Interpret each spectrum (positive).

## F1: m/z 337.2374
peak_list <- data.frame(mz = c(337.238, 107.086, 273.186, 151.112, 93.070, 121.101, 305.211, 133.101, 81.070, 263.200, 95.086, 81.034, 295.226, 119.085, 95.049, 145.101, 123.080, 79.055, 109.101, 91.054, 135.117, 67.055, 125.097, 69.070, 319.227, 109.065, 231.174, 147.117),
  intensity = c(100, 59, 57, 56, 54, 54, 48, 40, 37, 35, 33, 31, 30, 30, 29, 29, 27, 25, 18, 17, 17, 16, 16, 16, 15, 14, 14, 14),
  ion = c("precursor", "C8H11+", NA, "C10H15O+", "C7H9+", "C9H13+", "C19H29O3+", "C10H13+", "C6H9+", "C17H27O2+", "C7H11+", "C5H5O+", "C18H31O3+", "C9H11+", "C6H7O+", "C11H13+", "C8H11O+", "C6H7+", "C8H13+", "C7H7+", "C10H15+", "C5H7+", "C8H13O+", "C5H9+", "C20H31O3+", "C7H9O+", "C16H23O+", "C11H15+"))
ID: Composition C20H33O4+; not identified further. Retention 317 s.

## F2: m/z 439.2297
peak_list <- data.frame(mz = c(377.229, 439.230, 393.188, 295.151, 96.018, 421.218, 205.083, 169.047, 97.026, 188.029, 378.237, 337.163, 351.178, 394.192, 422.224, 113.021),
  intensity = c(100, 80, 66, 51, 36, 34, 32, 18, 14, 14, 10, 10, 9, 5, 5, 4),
  ion = c("C20H34NaO5+", "precursor", "C19H30NaO7+", "C14H24NaO5+", NA, NA, "C10H14NaO3+", "C6H10NaO4+", "C3H6NaO2+", NA, NA, "C16H26NaO6+", "C17H28NaO6+", NA, NA, "C3H6NaO3+"))
ID: Likely formula C21H36O8 ([M+Na]+, ion C21H36NaO8+). Retention 247 s.

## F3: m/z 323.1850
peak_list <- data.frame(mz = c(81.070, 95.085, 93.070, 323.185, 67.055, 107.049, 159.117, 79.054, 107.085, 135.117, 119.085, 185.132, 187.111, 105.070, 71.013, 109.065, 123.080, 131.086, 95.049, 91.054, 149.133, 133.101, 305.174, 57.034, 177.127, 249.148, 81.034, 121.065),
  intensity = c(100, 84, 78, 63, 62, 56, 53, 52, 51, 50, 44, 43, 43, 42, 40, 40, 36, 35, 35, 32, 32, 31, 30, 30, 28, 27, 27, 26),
  ion = c("C6H9+", "C7H11+", "C7H9+", "precursor", "C5H7+", "C7H7O+", "C12H15+", "C6H7+", "C8H11+", "C10H15+", "C9H11+", "C14H17+", "C13H15O+", "C8H9+", "C3H3O2+", "C7H9O+", "C8H11O+", "C10H11+", "C6H7O+", "C7H7+", "C11H17+", "C10H13+", "C18H25O4+", "C3H5O+", "C12H17O+", "C15H21O3+", "C5H5O+", "C8H9O+"))
ID: Composition C18H27O5+; not identified further. Retention 262 s.

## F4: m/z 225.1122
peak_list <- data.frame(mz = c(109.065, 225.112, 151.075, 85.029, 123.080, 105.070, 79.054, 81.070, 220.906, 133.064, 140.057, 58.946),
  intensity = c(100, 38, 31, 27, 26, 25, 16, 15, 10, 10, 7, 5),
  ion = c("C7H9O+", "precursor", "C9H11O2+", "C4H5O2+", "C8H11O+", "C8H9+", "C6H7+", "C6H9+", NA, NA, NA, NA))
ID: Composition C12H17O4+; not identified further. Retention 155 s.

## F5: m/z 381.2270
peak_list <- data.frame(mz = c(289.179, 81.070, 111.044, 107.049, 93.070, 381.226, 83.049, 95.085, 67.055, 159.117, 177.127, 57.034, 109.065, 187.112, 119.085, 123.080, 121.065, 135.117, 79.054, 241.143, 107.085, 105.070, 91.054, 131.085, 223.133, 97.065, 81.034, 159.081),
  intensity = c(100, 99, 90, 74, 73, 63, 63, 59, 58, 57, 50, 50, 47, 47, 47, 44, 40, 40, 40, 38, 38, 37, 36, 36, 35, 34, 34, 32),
  ion = c("C18H25O3+", "C6H9+", "C6H7O2+", "C7H7O+", "C7H9+", "precursor", "C5H7O+", "C7H11+", "C5H7+", "C12H15+", "C12H17O+", "C3H5O+", "C7H9O+", "C13H15O+", "C9H11+", "C8H11O+", "C8H9O+", "C10H15+", "C6H7+", "C13H21O4+", "C8H11+", "C8H9+", "C7H7+", "C10H11+", "C13H19O3+", "C6H9O+", "C5H5O+", "C11H11O+"))
ID: Composition C21H33O6+; not identified further. Retention 270 s.

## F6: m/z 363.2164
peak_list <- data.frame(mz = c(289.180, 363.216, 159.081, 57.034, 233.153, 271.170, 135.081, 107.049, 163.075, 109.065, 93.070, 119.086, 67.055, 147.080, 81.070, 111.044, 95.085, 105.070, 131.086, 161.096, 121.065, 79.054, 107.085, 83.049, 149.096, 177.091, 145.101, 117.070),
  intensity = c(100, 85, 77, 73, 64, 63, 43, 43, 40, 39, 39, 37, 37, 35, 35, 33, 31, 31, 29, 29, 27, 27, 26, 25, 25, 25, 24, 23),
  ion = c("C18H25O3+", "precursor", "C11H11O+", "C3H5O+", "C15H21O2+", "C18H23O2+", "C9H11O+", "C7H7O+", "C10H11O2+", "C7H9O+", "C7H9+", "C9H11+", "C5H7+", "C10H11O+", "C6H9+", "C6H7O2+", "C7H11+", "C8H9+", "C10H11+", "C11H13O+", "C8H9O+", "C6H7+", "C8H11+", "C5H7O+", "C10H13O+", "C11H13O2+", "C11H13+", "C9H9+"))
ID: Tentative composition C21H31O5+. Retention 269 s.

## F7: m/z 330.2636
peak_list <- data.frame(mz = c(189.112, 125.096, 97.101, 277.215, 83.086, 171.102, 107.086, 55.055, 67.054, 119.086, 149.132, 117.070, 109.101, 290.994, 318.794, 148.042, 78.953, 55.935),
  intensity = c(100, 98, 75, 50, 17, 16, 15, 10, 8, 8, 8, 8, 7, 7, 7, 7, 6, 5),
  ion = c("C9H17O4+", "C8H13O+", "C7H13+", "C18H29O2+", "C6H11+", "C9H15O3+", "C8H11+", "C4H7+", "C5H7+", "C9H11+", "C11H17+", "C9H9+", "C8H13+", NA, NA, NA, NA, NA))
ID: Likely formula C18H32O4 ([M+NH4]+, ion C18H36NO4+). Likely class: Fatty Acyls. Retention 320 s.
Structure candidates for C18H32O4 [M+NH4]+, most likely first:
- 9-[(Z)-non-2-enoxy]-9-oxononanoic acid, CCCCCCC=CCOC(=O)CCCCCCCC(=O)O: 0.49
- none of these: 0.51

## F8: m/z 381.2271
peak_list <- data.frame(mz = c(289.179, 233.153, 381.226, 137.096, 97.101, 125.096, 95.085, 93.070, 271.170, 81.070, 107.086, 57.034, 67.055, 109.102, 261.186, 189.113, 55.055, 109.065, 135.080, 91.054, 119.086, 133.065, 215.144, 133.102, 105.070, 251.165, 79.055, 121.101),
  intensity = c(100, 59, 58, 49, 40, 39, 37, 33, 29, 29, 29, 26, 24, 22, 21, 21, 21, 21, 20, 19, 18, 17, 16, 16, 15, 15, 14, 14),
  ion = c("C18H25O3+", "C15H21O2+", "precursor", "C9H13O+", "C7H13+", "C8H13O+", "C7H11+", "C7H9+", "C18H23O2+", "C6H9+", "C8H11+", "C3H5O+", "C5H7+", "C8H13+", NA, "C9H17O4+", "C4H7+", "C7H9O+", "C9H11O+", "C7H7+", "C9H11+", "C9H9O+", "C15H19O+", "C10H13+", "C8H9+", "C15H23O3+", "C6H7+", "C9H13+"))
ID: Composition C21H33O6+; not identified further. Retention 239 s.

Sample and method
Species: Mus musculus
Instrument: Q Exactive
Study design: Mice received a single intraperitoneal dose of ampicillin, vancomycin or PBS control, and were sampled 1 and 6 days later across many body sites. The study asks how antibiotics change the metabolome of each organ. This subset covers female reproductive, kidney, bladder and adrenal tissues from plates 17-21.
Sex: female
Extract: methanol-water (1:1)
Material: ovary
Method: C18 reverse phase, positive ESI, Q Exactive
Data set: ABX 3D Mouse Plates 17-21
